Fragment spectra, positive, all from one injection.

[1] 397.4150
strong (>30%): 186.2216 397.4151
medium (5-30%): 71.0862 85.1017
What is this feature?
C25H53N2O+; most likely C25H52N2O as [M+H]+. No structure assigned. Eluted at 13.7 min.
Structure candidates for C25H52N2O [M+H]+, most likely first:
1,3-didodecylurea, CCCCCCCCCCCCNC(=O)NCCCCCCCCCCCC (49%)
something else (51%)
Peak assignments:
71.0862 C5H11+
85.1017 C6H13+
186.2216 C12H28N+
397.4151 C25H53N2O+ (precursor)

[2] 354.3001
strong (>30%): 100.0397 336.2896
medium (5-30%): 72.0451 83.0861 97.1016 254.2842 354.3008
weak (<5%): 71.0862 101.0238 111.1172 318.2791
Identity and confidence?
C21H40NO3+; most likely C21H39NO3 as [M+H]+. No structure assigned. Class: Fatty Acyls. Eluted at 14.0 min.
Structure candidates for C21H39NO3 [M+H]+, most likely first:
CCCCCCCCC=CCCCCCCCNC(=O)CCC(=O)O (in silico) (20%)
something else (80%)
Peak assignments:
72.0451 C3H6NO+
83.0861 C6H11+
97.1016 C7H13+
100.0397 C4H6NO2+
254.2842 C17H36N+
336.2896 C21H38NO2+
354.3008 C21H40NO3+ (precursor)

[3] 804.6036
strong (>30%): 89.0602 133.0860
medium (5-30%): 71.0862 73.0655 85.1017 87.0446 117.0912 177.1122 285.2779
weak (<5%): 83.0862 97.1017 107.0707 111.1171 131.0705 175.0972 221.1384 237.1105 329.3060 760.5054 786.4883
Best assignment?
C40H86NO14+; most likely C40H82O14 as [M+NH4]+. No structure assigned. Class: Organooxygen compounds. Eluted at 14.2 min.
Structure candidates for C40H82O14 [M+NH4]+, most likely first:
CCCCCCCCCCCCCCOCCOCCOCCOCCOCCOCCOCCOCCOCCOCCOCCOCCOCCO (49%)
something else (51%)
Peak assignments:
71.0862 C5H11+
73.0655 C4H9O+
83.0862 C6H11+
85.1017 C6H13+
87.0446 C4H7O2+
89.0602 C4H9O2+
97.1017 C7H13+
117.0912 C6H13O2+
133.0860 C6H13O3+
177.1122 C8H17O4+

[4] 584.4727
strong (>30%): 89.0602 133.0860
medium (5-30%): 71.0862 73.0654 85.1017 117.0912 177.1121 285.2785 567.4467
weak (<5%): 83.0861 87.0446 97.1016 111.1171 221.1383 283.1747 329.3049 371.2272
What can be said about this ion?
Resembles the [M+NH4]+ spectrum of Polidocanol (CCCCCCCCCCCCOCCOCCOCCOCCOCCOCCOCCOCCOCCO, m/z 600.4681); the precursor differs by -O. Ion C30H66NO9+, neutral C30H62O9. Most simply one oxygen fewer (a deoxy form), position undetermined. The link is tentative. Eluted at 14.2 min.
Peak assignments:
71.0862 C5H11+
73.0654 C4H9O+
83.0861 C6H11+
85.1017 C6H13+
87.0446 C4H7O2+
89.0602 C4H9O2+
97.1016 C7H13+
111.1171 C8H15+
117.0912 C6H13O2+
133.0860 C6H13O3+
177.1121 C8H17O4+
221.1383 C10H21O5+
283.1747 C12H27O7+
285.2785 C18H37O2+
371.2272 C16H35O9+
567.4467 C30H63O9+

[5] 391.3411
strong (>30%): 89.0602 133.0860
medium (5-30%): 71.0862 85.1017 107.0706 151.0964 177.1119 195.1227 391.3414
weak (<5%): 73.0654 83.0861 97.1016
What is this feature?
The ion is C22H47O5+. Class: Organooxygen compounds. Eluted at 14.3 min.
Peak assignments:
71.0862 C5H11+
85.1017 C6H13+
107.0706 C4H11O3+
151.0964 C6H15O4+
195.1227 C8H19O5+
391.3414 C22H47O5+ (precursor)

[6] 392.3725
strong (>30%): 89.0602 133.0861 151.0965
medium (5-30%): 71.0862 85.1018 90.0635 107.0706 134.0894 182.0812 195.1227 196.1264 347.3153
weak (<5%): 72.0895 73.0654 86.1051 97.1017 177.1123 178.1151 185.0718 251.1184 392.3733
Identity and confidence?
C22H50NO4+; most likely C22H46O4 as [M+NH4]+. No structure assigned. Class: Organooxygen compounds. Eluted at 14.4 min.
Structure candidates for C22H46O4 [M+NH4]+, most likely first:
2-[2-(2-hexadecoxyethoxy)ethoxy]ethanol, CCCCCCCCCCCCCCCCOCCOCCOCCO (50%)
something else (50%)
Peak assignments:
71.0862 C5H11+
85.1018 C6H13+
107.0706 C4H11O3+
151.0965 C6H15O4+
347.3153 C20H43O4+
392.3733 C22H50NO4+ (precursor)

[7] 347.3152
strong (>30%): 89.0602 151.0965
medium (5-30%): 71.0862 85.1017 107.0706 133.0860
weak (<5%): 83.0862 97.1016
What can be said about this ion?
The ion is C20H43O4+. Class: Organooxygen compounds. Eluted at 14.4 min.
Peak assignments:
71.0862 C5H11+
85.1017 C6H13+
107.0706 C4H11O3+
151.0965 C6H15O4+

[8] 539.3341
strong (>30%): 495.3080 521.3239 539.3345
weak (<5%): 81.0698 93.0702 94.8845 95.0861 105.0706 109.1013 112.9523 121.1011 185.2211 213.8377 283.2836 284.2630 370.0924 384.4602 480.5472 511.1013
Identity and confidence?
C31H48NaO6+; most likely C31H48O6 as [M+Na]+. No structure assigned. Eluted at 14.4 min.
Peak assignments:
81.0698 C6H9+
95.0861 C7H11+
105.0706 C8H9+
121.1011 C9H13+
495.3080 C29H44NaO5+
521.3239 C31H46NaO5+
539.3345 C31H48NaO6+ (precursor)

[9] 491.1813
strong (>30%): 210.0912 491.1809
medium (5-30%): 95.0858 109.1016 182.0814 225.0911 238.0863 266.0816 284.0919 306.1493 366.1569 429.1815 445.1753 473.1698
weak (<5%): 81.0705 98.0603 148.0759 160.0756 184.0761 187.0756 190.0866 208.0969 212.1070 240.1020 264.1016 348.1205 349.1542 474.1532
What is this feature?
The ion is C27H27N2O7+. Eluted at 14.5 min.
Peak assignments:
81.0705 C6H9+
95.0858 C7H11+
98.0603 C5H8NO+
109.1016 C8H13+
148.0759 C9H10NO+
160.0756 C10H10NO+
182.0814 C9H12NO3+
184.0761 C12H10NO+
187.0756 C12H11O2+
190.0866 C11H12NO2+
208.0969 C11H14NO3+
210.0912 C14H12NO+
212.1070 C14H14NO+
225.0911 C15H13O2+
238.0863 C15H12NO2+
240.1020 C15H14NO2+
264.1016 C17H14NO2+
266.0816 C16H12NO3+
284.0919 C16H14NO4+
306.1493 C20H20NO2+
349.1542 C21H21N2O3+
366.1569 C21H22N2O4+•
429.1815 C26H25N2O4+
445.1753 C26H25N2O5+
491.1809 C27H27N2O7+ (precursor)

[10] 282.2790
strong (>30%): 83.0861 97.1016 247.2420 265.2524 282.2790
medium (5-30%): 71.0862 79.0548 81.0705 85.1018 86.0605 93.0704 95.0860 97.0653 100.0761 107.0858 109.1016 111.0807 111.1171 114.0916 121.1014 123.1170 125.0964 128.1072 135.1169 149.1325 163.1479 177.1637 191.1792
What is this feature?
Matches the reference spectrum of FA 18:1 amide: C18H35NO, ion [M+H]+. Belongs to fatty acid amide. Eluted at 14.5 min.
Peak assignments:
81.0705 C6H9+
83.0861 C6H11+
85.1018 C6H13+
86.0605 C4H8NO+
93.0704 C7H9+
95.0860 C7H11+
97.0653 C6H9O+
97.1016 C7H13+
100.0761 C5H10NO+
107.0858 C8H11+
109.1016 C8H13+
111.0807 C7H11O+
111.1171 C8H15+
114.0916 C6H12NO+
121.1014 C9H13+
123.1170 C9H15+
125.0964 C8H13O+
128.1072 C7H14NO+
135.1169 C10H15+
149.1325 C11H17+
247.2420 C18H31+
265.2524 C18H33O+
282.2790 C18H36NO+ (precursor)

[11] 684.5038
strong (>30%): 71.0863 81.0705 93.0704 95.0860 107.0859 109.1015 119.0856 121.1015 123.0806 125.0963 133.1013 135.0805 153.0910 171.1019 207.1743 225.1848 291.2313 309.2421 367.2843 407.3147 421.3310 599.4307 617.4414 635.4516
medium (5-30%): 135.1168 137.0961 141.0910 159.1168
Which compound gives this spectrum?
C38H70NO9+; most likely C38H66O9 as [M+NH4]+. No structure assigned. Eluted at 14.6 min.
Peak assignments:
71.0863 C5H11+
81.0705 C6H9+
93.0704 C7H9+
95.0860 C7H11+
107.0859 C8H11+
109.1015 C8H13+
119.0856 C9H11+
121.1015 C9H13+
123.0806 C8H11O+
125.0963 C8H13O+
133.1013 C10H13+
135.0805 C9H11O+
135.1168 C10H15+
137.0961 C9H13O+
141.0910 C8H13O2+
153.0910 C9H13O2+
159.1168 C12H15+
171.1019 C9H15O3+
207.1743 C14H23O+
225.1848 C14H25O2+
309.2421 C19H33O3+
367.2843 C22H39O4+
421.3310 C26H45O4+
599.4307 C37H59O6+
617.4414 C37H61O7+
635.4516 C37H63O8+

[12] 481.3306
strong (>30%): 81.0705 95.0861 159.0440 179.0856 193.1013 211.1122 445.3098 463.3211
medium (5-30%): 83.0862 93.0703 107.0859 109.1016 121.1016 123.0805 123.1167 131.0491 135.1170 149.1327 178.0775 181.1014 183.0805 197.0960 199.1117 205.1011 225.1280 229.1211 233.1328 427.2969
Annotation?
The ion is C31H45O4+. Eluted at 15.1 min.
Peak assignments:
81.0705 C6H9+
83.0862 C6H11+
93.0703 C7H9+
95.0861 C7H11+
107.0859 C8H11+
109.1016 C8H13+
121.1016 C9H13+
123.0805 C8H11O+
123.1167 C9H15+
131.0491 C9H7O+
135.1170 C10H15+
149.1327 C11H17+
159.0440 C10H7O2+
178.0775 C14H10+•
179.0856 C14H11+
181.1014 C14H13+
183.0805 C13H11O+
193.1013 C15H13+
197.0960 C14H13O+
199.1117 C14H15O+
205.1011 C16H13+
211.1122 C15H15O+
225.1280 C16H17O+
233.1328 C18H17+
445.3098 C31H41O2+
463.3211 C31H43O3+

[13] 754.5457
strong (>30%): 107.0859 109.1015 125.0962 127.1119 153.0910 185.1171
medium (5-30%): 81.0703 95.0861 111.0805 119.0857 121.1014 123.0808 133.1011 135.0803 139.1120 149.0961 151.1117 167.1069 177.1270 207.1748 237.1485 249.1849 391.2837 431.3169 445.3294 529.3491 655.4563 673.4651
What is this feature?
C42H76NO10+; most likely C42H72O10 as [M+NH4]+. No structure assigned. Eluted at 15.4 min.
Peak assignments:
81.0703 C6H9+
95.0861 C7H11+
107.0859 C8H11+
109.1015 C8H13+
111.0805 C7H11O+
119.0857 C9H11+
121.1014 C9H13+
123.0808 C8H11O+
125.0962 C8H13O+
127.1119 C8H15O+
133.1011 C10H13+
135.0803 C9H11O+
139.1120 C9H15O+
149.0961 C10H13O+
151.1117 C10H15O+
153.0910 C9H13O2+
167.1069 C10H15O2+
177.1270 C12H17O+
185.1171 C10H17O3+
207.1748 C14H23O+
237.1485 C14H21O3+
249.1849 C16H25O2+
391.2837 C24H39O4+
431.3169 C27H43O4+
655.4563 C40H63O7+

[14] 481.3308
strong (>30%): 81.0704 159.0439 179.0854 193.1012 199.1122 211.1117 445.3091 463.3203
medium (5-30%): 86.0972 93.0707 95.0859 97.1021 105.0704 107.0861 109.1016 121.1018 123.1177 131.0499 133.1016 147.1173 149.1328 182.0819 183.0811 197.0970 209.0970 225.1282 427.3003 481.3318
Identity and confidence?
The ion is best explained as C31H45O4+. Eluted at 15.5 min.
Peak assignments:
81.0704 C6H9+
93.0707 C7H9+
95.0859 C7H11+
97.1021 C7H13+
105.0704 C8H9+
107.0861 C8H11+
109.1016 C8H13+
121.1018 C9H13+
123.1177 C9H15+
131.0499 C9H7O+
133.1016 C10H13+
147.1173 C11H15+
149.1328 C11H17+
159.0439 C10H7O2+
179.0854 C14H11+
183.0811 C13H11O+
193.1012 C15H13+
197.0970 C14H13O+
199.1122 C14H15O+
209.0970 C15H13O+
211.1117 C15H15O+
225.1282 C16H17O+
427.3003 C31H39O+
463.3203 C31H43O3+
481.3318 C31H45O4+ (precursor)

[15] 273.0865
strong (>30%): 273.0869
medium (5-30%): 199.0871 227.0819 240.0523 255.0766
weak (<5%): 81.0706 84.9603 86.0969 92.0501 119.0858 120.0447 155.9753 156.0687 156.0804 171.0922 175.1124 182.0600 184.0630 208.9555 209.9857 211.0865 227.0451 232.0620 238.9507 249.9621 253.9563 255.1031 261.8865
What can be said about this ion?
C14H13N2O4+; most likely C14H12N2O4 as [M+H]+. No structure assigned. Eluted at 15.5 min.
Peak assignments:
81.0706 C6H9+
92.0501 C6H6N+
120.0447 C7H6NO+
156.0804 C11H10N+
171.0922 C11H11N2+
182.0600 C12H8NO+
184.0630 C11H8N2O+•
199.0871 C12H11N2O+
211.0865 C13H11N2O+
227.0451 C12H7N2O3+
227.0819 C13H11N2O2+
255.0766 C14H11N2O3+
273.0869 C14H13N2O4+ (precursor)

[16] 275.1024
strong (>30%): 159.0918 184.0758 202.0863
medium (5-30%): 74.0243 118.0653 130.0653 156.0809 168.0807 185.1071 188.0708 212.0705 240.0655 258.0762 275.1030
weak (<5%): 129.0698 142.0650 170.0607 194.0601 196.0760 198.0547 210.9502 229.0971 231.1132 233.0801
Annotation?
C14H15N2O4+ fits the precursor and fragments; [M+H]+ of C14H14N2O4. Structure not assigned. Eluted at 15.7 min.
Peak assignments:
74.0243 C2H4NO2+
118.0653 C8H8N+
129.0698 C10H9+
130.0653 C9H8N+
156.0809 C11H10N+
159.0918 C10H11N2+
168.0807 C12H10N+
184.0758 C12H10NO+
185.1071 C12H13N2+
188.0708 C11H10NO2+
194.0601 C13H8NO+
198.0547 C12H8NO2+
202.0863 C12H12NO2+
212.0705 C13H10NO2+
240.0655 C14H10NO3+
258.0762 C14H12NO4+
275.1030 C14H15N2O4+ (precursor)

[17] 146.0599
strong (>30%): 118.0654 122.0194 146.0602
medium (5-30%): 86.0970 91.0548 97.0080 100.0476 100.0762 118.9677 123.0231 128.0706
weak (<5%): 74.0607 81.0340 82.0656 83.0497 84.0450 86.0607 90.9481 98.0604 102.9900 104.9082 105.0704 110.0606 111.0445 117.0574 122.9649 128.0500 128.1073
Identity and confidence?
The ion is C9H8NO+. Class: Indoles and derivatives. Eluted at 15.9 min.
Peak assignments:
81.0340 C5H5O+
91.0548 C7H7+
118.0654 C8H8N+
146.0602 C9H8NO+ (precursor)

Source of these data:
MS platform: Q Exactive
Study design: Streptomyces species, including clavulanic acid producers, were grown on solid media and extracted with methanol (M) or PBS. Extracts were compared by untargeted LC-MS/MS to link metabolites to biosynthetic gene clusters. Runs include overexpression and knockout strains versus wild type, several media, environmental samples, media controls and blanks.
Run type: medium control
Extract: methanol
Medium: YMS
Data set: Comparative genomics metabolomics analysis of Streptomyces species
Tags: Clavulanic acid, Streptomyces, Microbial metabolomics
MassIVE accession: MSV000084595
